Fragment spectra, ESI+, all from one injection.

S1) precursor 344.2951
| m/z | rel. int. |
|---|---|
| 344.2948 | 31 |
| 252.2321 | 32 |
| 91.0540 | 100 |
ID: Composition C23H38NO+; not identified further. Eluted at 8.1 min.
Peak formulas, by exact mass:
  344.2948 precursor
  252.2321 C16H30NO+ (C7H8 lost)
  91.0540 C7H7+

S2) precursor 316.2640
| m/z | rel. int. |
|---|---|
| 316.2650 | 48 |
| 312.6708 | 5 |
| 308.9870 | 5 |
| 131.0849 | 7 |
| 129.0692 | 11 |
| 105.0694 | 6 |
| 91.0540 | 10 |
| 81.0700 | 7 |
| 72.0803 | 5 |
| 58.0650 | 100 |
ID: Composition C21H34NO+; not identified further. Eluted at 8.1 min.
Peak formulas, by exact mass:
  316.2650 precursor
  131.0849 C10H11+
  129.0692 C10H9+
  105.0694 C8H9+
  91.0540 C7H7+
  81.0700 C6H9+
  72.0803 C4H10N+
  58.0650 C3H8N+

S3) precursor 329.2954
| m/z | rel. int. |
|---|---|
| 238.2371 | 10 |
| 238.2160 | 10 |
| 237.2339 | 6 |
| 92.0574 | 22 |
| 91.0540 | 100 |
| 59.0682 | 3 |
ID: Composition C22H37N2+; not identified further. Eluted at 8.1 min.
Candidates, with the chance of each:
  CCCCCCCCCCCC1=NCC[N+]1(C)Cc1ccccc1 as [M]+ (in silico), p=0.05
  C[N+](C)(CCCCCCCCCCCCC#N)Cc1ccccc1 as [M]+ (in silico), p=0.05
  1-benzyl-3-methyl-2-undecyl-4,5-dihydroimidazol-3-ium, CCCCCCCCCCCC1=[N+](C)CCN1Cc1ccccc1 as [M]+, p=0.05
  1-benzyl-2-dodecyl-4,5-dihydroimidazole, CCCCCCCCCCCCC1=NCCN1Cc1ccccc1 as [M]+, p=0.04
  something else, p=0.81
Peak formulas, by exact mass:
  91.0540 C7H7+

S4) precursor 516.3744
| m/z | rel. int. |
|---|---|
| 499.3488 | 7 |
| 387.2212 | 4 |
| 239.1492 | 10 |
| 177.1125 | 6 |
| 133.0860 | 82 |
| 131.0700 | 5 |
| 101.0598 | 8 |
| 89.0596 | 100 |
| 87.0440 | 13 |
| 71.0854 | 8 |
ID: Ion C24H54NO10+, likely [M+NH4]+ of C24H50O10; structure open. Eluted at 8.2 min.
Candidates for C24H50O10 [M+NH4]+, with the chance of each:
  CCCCOCCOCCOCCOCCOCCOCCOCCOCCOCCOCC, p=0.18
  CCCCCCOCCOCCOCCOCCOCCOCCOCCOCCOCCO, p=0.07
  something else, p=0.75
Peak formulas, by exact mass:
  499.3488 C24H51O10+ (NH3 lost)
  387.2212 C16H35O10+
  239.1492 C10H23O6+
  177.1125 C8H17O4+
  133.0860 C6H13O3+
  131.0700 C6H11O3+
  101.0598 C5H9O2+
  89.0596 C4H9O2+
  87.0440 C4H7O2+
  71.0854 C5H11+

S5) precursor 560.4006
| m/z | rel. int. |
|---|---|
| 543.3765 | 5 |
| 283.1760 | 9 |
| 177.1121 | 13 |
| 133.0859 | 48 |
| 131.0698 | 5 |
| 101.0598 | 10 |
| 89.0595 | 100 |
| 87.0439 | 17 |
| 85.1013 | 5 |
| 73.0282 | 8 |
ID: Ion C26H58NO11+, likely [M+NH4]+ of C26H54O11; structure open. Eluted at 8.3 min.
Candidates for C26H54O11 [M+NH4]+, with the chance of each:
  CCCCCCOCCOCCOCCOCCOCCOCCOCCOCCOCCOCCO, p=0.52
  CCC(C)CCOCCOCCOCCOCCOCCOCCOCCOCCOCCOCCO (in silico), p=0.03
  something else, p=0.45
Peak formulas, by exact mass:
  177.1121 C8H17O4+
  133.0859 C6H13O3+
  131.0698 C6H11O3+
  101.0598 C5H9O2+
  89.0595 C4H9O2+
  87.0439 C4H7O2+
  85.1013 C6H13+
  73.0282 C3H5O2+

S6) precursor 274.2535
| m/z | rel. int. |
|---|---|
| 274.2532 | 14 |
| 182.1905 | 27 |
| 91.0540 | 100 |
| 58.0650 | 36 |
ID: Ion C19H32N+, likely [M]+ of C19H32N; structure open. Eluted at 8.3 min.
Candidates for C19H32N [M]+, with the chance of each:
  benzyl-dec-9-enyl-dimethylazanium, C=CCCCCCCCC[N+](C)(C)Cc1ccccc1, p=0.48
  something else, p=0.52
Peak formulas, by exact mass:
  274.2532 precursor
  182.1905 C12H24N+ (C7H8 lost)
  91.0540 C7H7+
  58.0650 C3H8N+

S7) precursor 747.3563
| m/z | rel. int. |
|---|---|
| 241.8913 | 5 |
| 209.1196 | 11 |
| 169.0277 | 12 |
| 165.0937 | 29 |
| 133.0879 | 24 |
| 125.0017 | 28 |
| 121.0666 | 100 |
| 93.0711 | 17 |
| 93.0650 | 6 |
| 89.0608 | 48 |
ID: Not annotated. Eluted at 8.4 min.

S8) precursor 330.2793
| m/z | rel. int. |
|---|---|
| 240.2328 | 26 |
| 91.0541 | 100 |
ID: Composition C22H36NO+; not identified further. Eluted at 8.4 min.
Peak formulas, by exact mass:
  240.2328 C15H30NO+ (C7H6 lost)
  91.0541 C7H7+

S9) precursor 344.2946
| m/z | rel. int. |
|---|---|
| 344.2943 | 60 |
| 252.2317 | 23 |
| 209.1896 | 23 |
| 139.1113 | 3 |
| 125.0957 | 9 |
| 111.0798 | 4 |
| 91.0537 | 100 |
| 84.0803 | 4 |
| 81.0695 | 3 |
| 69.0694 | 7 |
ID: Composition C23H38NO+; not identified further. Eluted at 8.7 min.
Peak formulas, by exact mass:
  344.2943 precursor
  252.2317 C16H30NO+ (C7H8 lost)
  209.1896 C14H25O+
  125.0957 C8H13O+
  91.0537 C7H7+
  84.0803 C5H10N+
  69.0694 C5H9+

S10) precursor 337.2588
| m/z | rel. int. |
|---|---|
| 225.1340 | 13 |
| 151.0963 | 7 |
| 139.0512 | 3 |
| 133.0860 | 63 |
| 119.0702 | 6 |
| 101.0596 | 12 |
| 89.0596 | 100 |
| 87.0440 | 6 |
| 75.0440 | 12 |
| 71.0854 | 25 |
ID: Ion C17H37O6+, likely [M+H]+ of C17H36O6; structure open. Eluted at 8.7 min.
Candidates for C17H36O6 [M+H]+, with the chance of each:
  CCCCC(CC)COCC(O)COCCOCCOCCO (in silico), p=0.12
  CCCCCCCCOCC(O)COCCOCCOCCO (in silico), p=0.06
  something else, p=0.82
Peak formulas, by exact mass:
  151.0963 C6H15O4+
  133.0860 C6H13O3+
  119.0702 C5H11O3+
  101.0596 C5H9O2+
  89.0596 C4H9O2+
  87.0440 C4H7O2+
  75.0440 C3H7O2+
  71.0854 C5H11+

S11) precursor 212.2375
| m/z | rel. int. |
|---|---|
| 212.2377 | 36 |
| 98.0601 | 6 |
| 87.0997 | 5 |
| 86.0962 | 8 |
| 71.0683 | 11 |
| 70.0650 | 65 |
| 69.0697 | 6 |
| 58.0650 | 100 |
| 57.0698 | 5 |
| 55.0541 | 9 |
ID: Composition C14H30N+; not identified further. Eluted at 8.8 min.
Peak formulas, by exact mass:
  212.2377 precursor
  86.0962 C5H12N+
  70.0650 C4H8N+
  69.0697 C5H9+
  58.0650 C3H8N+
  57.0698 C4H9+
  55.0541 C4H7+

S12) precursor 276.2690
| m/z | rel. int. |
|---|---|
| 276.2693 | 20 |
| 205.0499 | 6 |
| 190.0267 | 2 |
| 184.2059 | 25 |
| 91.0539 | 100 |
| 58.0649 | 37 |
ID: Composition C19H34N+; not identified further. Likely class: Benzene and substituted derivatives. Eluted at 8.8 min.
Peak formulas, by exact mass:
  276.2693 precursor
  184.2059 C12H26N+ (C7H8 lost)
  91.0539 C7H7+
  58.0649 C3H8N+

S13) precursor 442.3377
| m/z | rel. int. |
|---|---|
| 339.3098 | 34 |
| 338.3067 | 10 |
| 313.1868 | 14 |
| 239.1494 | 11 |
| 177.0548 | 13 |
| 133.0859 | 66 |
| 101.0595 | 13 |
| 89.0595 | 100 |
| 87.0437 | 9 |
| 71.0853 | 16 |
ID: Ion C21H48NO8+, likely [M+NH4]+ of C21H44O8; structure open. Eluted at 8.8 min.
Candidates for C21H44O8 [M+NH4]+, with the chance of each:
  CCCCC(CC)COCC(O)COCCOCCOCCOCCOCCO (in silico), p=0.15
  CCCCCCCCOCC(O)COCCOCCOCCOCCOCCO (in silico), p=0.04
  something else, p=0.81
Peak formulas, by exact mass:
  239.1494 C10H23O6+
  133.0859 C6H13O3+
  101.0595 C5H9O2+
  89.0595 C4H9O2+
  87.0437 C4H7O2+
  71.0853 C5H11+

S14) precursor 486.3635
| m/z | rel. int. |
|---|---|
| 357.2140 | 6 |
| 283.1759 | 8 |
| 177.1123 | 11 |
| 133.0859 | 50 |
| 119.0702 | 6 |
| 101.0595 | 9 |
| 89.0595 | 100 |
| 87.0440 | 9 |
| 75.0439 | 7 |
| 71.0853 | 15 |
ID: Ion C23H52NO9+, likely [M+NH4]+ of C23H48O9; structure open. Likely class: Glycerolipids. Eluted at 8.8 min.
Candidates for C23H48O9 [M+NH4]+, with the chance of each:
  CCCCC(CC)COCC(O)COCCOCCOCCOCCOCCOCCO (in silico), p=0.16
  CCCCCCCCOCC(O)COCCOCCOCCOCCOCCOCCO (in silico), p=0.04
  something else, p=0.80
Peak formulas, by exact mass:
  177.1123 C8H17O4+
  133.0859 C6H13O3+
  119.0702 C5H11O3+
  101.0595 C5H9O2+
  89.0595 C4H9O2+
  87.0440 C4H7O2+
  75.0439 C3H7O2+
  71.0853 C5H11+

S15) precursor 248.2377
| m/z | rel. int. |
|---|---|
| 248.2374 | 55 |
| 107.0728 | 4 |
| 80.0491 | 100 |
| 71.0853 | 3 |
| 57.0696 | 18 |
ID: Composition C17H30N+; not identified further. Eluted at 8.9 min.
Peak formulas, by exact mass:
  248.2374 precursor
  80.0491 C5H6N+
  57.0696 C4H9+

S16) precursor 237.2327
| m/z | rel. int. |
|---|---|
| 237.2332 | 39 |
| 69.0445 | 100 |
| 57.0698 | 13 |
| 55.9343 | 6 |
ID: Composition C15H29N2+; not identified further. Eluted at 8.9 min.
Candidates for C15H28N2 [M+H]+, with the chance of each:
  1-dodecylimidazole, CCCCCCCCCCCCn1ccnc1, p=0.48
  something else, p=0.52
Peak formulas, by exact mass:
  237.2332 precursor
  69.0445 C3H5N2+
  57.0698 C4H9+

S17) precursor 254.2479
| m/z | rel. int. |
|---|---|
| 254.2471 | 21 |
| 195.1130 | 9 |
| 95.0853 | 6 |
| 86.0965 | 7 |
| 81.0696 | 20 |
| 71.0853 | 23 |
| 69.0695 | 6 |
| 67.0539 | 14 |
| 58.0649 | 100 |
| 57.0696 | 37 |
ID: Composition C16H32NO+; not identified further. Likely class: Fatty Acyls. Eluted at 8.9 min.
Peak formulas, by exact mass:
  254.2471 precursor
  95.0853 C7H11+
  86.0965 C5H12N+
  81.0696 C6H9+
  71.0853 C5H11+
  69.0695 C5H9+
  67.0539 C5H7+
  58.0649 C3H8N+
  57.0696 C4H9+

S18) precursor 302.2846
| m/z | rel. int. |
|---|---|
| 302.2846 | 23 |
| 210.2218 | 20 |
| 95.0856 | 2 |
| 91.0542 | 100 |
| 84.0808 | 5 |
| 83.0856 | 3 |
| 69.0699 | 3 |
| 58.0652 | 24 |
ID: Composition C21H36N+; not identified further. Eluted at 9.1 min.
Peak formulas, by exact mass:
  302.2846 precursor
  210.2218 C14H28N+ (C7H8 lost)
  91.0542 C7H7+
  84.0808 C5H10N+
  58.0652 C3H8N+

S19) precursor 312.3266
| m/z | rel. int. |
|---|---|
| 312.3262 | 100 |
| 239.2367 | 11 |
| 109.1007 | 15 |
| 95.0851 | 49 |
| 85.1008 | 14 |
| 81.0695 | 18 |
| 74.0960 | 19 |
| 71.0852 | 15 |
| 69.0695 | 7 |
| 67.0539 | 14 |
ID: Composition C20H42NO+; not identified further. Eluted at 9.1 min.
Peak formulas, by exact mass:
  312.3262 precursor
  239.2367 C16H31O+ (C4H11N lost)
  109.1007 C8H13+
  95.0851 C7H11+
  85.1008 C6H13+
  81.0695 C6H9+
  74.0960 C4H12N+
  71.0852 C5H11+
  69.0695 C5H9+
  67.0539 C5H7+

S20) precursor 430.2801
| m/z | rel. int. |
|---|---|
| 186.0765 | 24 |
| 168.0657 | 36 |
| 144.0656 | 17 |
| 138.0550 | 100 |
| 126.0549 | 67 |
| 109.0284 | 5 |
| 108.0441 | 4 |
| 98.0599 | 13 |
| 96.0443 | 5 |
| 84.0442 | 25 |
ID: Composition C22H40NO7+; not identified further. Eluted at 9.2 min.
Candidates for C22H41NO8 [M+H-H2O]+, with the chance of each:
  CCCCCCCCCCCC(O)CC(=O)OC1C(O)C(CO)OC(O)C1NC(C)=O, p=0.09
  something else, p=0.91
Peak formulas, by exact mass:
  186.0765 C8H12NO4+
  168.0657 C8H10NO3+
  144.0656 C6H10NO3+
  138.0550 C7H8NO2+
  126.0549 C6H8NO2+
  109.0284 C6H5O2+
  98.0599 C5H8NO+
  96.0443 C5H6NO+
  84.0442 C4H6NO+

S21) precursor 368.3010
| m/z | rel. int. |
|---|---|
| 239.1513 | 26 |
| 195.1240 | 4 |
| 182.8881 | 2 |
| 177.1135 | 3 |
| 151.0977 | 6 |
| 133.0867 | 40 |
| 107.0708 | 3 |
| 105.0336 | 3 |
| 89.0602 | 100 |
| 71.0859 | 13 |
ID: Composition C18H42NO6+; not identified further. This ion alone may not settle the call. Eluted at 9.3 min.
Peak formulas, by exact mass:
  133.0867 C6H13O3+
  89.0602 C4H9O2+
  71.0859 C5H11+

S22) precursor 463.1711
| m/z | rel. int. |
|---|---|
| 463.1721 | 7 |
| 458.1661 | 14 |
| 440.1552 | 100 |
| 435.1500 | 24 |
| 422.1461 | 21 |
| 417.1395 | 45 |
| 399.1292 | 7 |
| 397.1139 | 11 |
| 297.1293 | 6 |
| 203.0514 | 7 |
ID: Unknown. Eluted at 9.4 min.

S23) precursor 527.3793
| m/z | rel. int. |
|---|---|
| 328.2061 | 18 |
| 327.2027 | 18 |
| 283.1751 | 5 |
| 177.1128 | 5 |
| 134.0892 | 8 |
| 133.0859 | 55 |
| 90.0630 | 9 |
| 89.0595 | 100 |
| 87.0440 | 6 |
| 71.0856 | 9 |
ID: Ion C26H55O10+, likely [M+H]+ of C26H54O10; structure open. Eluted at 9.4 min.
Candidates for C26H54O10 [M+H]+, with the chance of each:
  CCCCCCCCOCCOCCOCCOCCOCCOCCOCCOCCOCCO, p=0.36
  something else, p=0.64
Peak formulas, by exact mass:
  283.1751 C12H27O7+
  177.1128 C8H17O4+
  133.0859 C6H13O3+
  89.0595 C4H9O2+
  87.0440 C4H7O2+
  71.0856 C5H11+

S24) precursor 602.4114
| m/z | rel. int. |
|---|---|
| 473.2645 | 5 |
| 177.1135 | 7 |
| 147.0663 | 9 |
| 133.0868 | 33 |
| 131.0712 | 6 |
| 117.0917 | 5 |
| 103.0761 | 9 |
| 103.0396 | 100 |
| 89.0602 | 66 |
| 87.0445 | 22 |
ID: Ion C28H60NO12+, likely [M+NH4]+ of C28H56O12; structure open. Eluted at 9.4 min.
Candidates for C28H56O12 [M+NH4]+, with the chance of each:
  CCCCCCCCOCCOCCOCCOCCOCCOCCOCCOCCOCCOCC(=O)O, p=0.43
  CCCCOCCOCCOCCOCCOCCOCCOCCOCCOCCOCC(=O)OC(C)(C)C, p=0.08
  something else, p=0.49
Peak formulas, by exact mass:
  117.0917 C6H13O2+
  103.0761 C5H11O2+
  103.0396 C4H7O3+
  89.0602 C4H9O2+
  87.0445 C4H7O2+

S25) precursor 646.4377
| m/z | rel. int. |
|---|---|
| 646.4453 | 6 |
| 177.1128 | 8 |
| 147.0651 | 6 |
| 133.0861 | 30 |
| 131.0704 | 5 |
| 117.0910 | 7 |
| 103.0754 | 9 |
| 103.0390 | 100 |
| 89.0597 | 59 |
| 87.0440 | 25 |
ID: Ion C30H64NO13+, likely [M+NH4]+ of C30H60O13; structure open. Eluted at 9.4 min.
Candidates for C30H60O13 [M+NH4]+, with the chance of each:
  CCCCCCCCOCCOCCOCCOCCOCCOCCOCCOCCOCCOCCOCC(=O)O, p=0.23
  CCCCOCCOCCOCCOCCOCCOCCOCCOCCOCCOCCOCC(=O)OC(C)(C)C, p=0.22
  something else, p=0.55
Peak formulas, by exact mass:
  177.1128 C8H17O4+
  147.0651 C6H11O4+
  133.0861 C6H13O3+
  131.0704 C6H11O3+
  117.0910 C6H13O2+
  103.0754 C5H11O2+
  103.0390 C4H7O3+
  89.0597 C4H9O2+
  87.0440 C4H7O2+

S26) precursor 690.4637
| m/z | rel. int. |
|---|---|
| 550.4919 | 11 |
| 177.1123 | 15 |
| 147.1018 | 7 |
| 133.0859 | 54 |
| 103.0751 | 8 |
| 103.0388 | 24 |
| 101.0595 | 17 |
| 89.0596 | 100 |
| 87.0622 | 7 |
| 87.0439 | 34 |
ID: Ion C32H68NO14+, likely [M+NH4]+ of C32H64O14; structure open. Eluted at 9.4 min.
Peak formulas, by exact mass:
  177.1123 C8H17O4+
  147.1018 C7H15O3+
  133.0859 C6H13O3+
  103.0751 C5H11O2+
  103.0388 C4H7O3+
  101.0595 C5H9O2+
  89.0596 C4H9O2+
  87.0439 C4H7O2+

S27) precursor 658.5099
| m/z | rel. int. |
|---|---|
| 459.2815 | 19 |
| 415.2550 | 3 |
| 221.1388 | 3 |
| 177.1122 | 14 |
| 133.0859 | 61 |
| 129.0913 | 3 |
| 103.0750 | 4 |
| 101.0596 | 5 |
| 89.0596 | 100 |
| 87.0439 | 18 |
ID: Ion C33H72NO11+, likely [M+NH4]+ of C33H68O11; structure open. Likely class: Organooxygen compounds. Eluted at 9.4 min.
Candidates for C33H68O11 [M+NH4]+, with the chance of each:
  C13-Alcohol-10-ethoxylate, CCCCCCCCCCCCCOCCOCCOCCOCCOCCOCCOCCOCCOCCOCCO, p=0.23
  CCCCCCCCCCCC(C)OCCOCCOCCOCCOCCOCCOCCOCCOCCOCCO, p=0.20
  CC(C)CCCCCCCCCCOCCOCCOCCOCCOCCOCCOCCOCCOCCOCCO, p=0.05
  something else, p=0.52
Peak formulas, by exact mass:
  177.1122 C8H17O4+
  133.0859 C6H13O3+
  101.0596 C5H9O2+
  89.0596 C4H9O2+
  87.0439 C4H7O2+

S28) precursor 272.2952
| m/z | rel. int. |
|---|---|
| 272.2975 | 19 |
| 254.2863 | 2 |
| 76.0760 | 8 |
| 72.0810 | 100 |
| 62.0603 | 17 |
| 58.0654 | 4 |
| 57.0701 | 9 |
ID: Composition C17H38NO+; not identified further. Eluted at 9.4 min.
Peak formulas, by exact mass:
  272.2975 precursor
  76.0760 C3H10NO+
  72.0810 C4H10N+
  62.0603 C2H8NO+
  57.0701 C4H9+

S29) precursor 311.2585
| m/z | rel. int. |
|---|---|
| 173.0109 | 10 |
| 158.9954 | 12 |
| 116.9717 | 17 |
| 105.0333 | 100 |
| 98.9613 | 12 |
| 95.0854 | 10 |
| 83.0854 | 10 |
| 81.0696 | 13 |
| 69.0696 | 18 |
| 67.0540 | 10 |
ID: Composition C19H35O3+; not identified further. Eluted at 9.7 min.
Candidates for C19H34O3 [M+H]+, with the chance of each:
  S-Methoprene, COC(C)(C)CCCC(C)CC=CC(C)=CC(=O)OC(C)C, p=0.21
  something else, p=0.79
Peak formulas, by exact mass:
  105.0333 C7H5O+
  95.0854 C7H11+
  83.0854 C6H11+
  81.0696 C6H9+
  69.0696 C5H9+
  67.0540 C5H7+

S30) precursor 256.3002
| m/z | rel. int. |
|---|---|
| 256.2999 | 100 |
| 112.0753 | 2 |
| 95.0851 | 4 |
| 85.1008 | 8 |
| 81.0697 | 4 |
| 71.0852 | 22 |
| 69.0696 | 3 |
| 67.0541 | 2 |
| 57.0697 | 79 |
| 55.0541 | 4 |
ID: Composition C17H38N+; not identified further. Likely class: Organonitrogen compounds. Eluted at 9.8 min.
Peak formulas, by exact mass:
  256.2999 precursor
  85.1008 C6H13+
  71.0852 C5H11+
  57.0697 C4H9+
  55.0541 C4H7+

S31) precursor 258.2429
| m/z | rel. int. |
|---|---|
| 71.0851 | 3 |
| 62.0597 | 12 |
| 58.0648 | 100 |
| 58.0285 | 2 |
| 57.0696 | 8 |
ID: Ion C15H32NO2+, likely [M+H]+ of C15H31NO2; structure open. Eluted at 10.0 min.
Peak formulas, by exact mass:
  62.0597 C2H8NO+
  58.0648 C3H8N+
  57.0696 C4H9+

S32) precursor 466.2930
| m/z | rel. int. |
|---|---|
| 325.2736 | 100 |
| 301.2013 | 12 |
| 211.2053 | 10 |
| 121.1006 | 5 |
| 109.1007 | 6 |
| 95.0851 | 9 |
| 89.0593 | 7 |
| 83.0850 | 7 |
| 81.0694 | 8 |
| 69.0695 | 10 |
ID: Lipid: LPE 17:1 (C22H44NO7P, [M+H]+). Eluted at 10.0 min.
Peak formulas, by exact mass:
  325.2736 C20H37O3+
  211.2053 C14H27O+
  121.1006 C9H13+
  109.1007 C8H13+
  95.0851 C7H11+
  89.0593 C4H9O2+
  83.0850 C6H11+
  81.0694 C6H9+
  69.0695 C5H9+

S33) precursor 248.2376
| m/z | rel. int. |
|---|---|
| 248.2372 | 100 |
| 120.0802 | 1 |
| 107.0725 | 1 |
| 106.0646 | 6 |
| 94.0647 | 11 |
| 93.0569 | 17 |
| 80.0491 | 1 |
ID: Composition C17H30N+; not identified further. Eluted at 10.0 min.
Peak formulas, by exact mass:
  248.2372 precursor
  120.0802 C8H10N+
  106.0646 C7H8N+
  94.0647 C6H8N+
  93.0569 C6H7N+•

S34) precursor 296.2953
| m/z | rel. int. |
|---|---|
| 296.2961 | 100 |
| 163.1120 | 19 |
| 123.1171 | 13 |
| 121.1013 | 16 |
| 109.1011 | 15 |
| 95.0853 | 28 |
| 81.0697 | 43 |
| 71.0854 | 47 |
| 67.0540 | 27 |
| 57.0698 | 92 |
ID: Composition C19H38NO+; not identified further. Eluted at 10.0 min.
Peak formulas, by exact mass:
  296.2961 precursor
  123.1171 C9H15+
  121.1013 C9H13+
  109.1011 C8H13+
  95.0853 C7H11+
  81.0697 C6H9+
  71.0854 C5H11+
  67.0540 C5H7+
  57.0698 C4H9+

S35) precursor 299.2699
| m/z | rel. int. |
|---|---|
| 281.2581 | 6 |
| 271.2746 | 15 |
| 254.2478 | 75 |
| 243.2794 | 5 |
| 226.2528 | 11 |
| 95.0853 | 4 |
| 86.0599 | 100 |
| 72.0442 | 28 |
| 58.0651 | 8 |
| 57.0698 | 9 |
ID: Composition C17H35N2O2+; not identified further. Eluted at 10.1 min.
Peak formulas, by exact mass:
  281.2581 C17H33N2O+ (H2O lost)
  271.2746 C16H35N2O+ (CO lost)
  254.2478 C16H32NO+ (CH3NO lost)
  243.2794 C15H35N2+ (C2O2 lost)
  226.2528 C15H32N+ (C2H3NO2 lost)
  95.0853 C7H11+
  86.0599 C4H8NO+
  72.0442 C3H6NO+
  58.0651 C3H8N+
  57.0698 C4H9+

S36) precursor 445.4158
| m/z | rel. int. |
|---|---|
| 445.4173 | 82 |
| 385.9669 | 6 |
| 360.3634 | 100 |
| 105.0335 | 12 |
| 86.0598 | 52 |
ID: Composition C29H53N2O+; not identified further. Eluted at 10.1 min.
Peak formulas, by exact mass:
  445.4173 precursor
  360.3634 C25H46N+ (C4H7NO lost)
  105.0335 C7H5O+
  86.0598 C4H8NO+

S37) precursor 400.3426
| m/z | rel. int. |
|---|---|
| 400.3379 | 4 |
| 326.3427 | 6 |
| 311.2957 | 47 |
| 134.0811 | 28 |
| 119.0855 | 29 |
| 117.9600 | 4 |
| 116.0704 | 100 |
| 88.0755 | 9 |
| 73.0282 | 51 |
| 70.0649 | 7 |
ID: Composition C23H46NO4+; not identified further. Eluted at 10.1 min.
Peak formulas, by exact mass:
  400.3379 precursor
  134.0811 C5H12NO3+
  119.0855 C9H11+
  116.0704 C5H10NO2+
  88.0755 C4H10NO+
  73.0282 C3H5O2+
  70.0649 C4H8N+

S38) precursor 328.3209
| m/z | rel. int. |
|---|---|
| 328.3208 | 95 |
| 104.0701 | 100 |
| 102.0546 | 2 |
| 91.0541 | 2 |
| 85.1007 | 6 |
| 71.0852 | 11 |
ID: Composition C20H42NO2+; not identified further. Eluted at 10.2 min.
Candidates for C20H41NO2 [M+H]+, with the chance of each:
  carboxymethyl-hexadecyl-dimethylazanium, CCCCCCCCCCCCCCCC[N+](C)(C)CC(=O)[O-], p=0.43
  something else, p=0.57
Peak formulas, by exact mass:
  328.3208 precursor
  104.0701 C4H10NO2+
  85.1007 C6H13+
  71.0852 C5H11+

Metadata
Organism or sample type: Escherichia coli
Acquired on: Orbitrap ID-X
Study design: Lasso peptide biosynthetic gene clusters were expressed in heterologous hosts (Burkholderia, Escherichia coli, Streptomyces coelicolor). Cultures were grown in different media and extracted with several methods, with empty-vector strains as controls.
Run details: extract: butanol; method: Orbitrap ID-X LC-MS/MS
Study: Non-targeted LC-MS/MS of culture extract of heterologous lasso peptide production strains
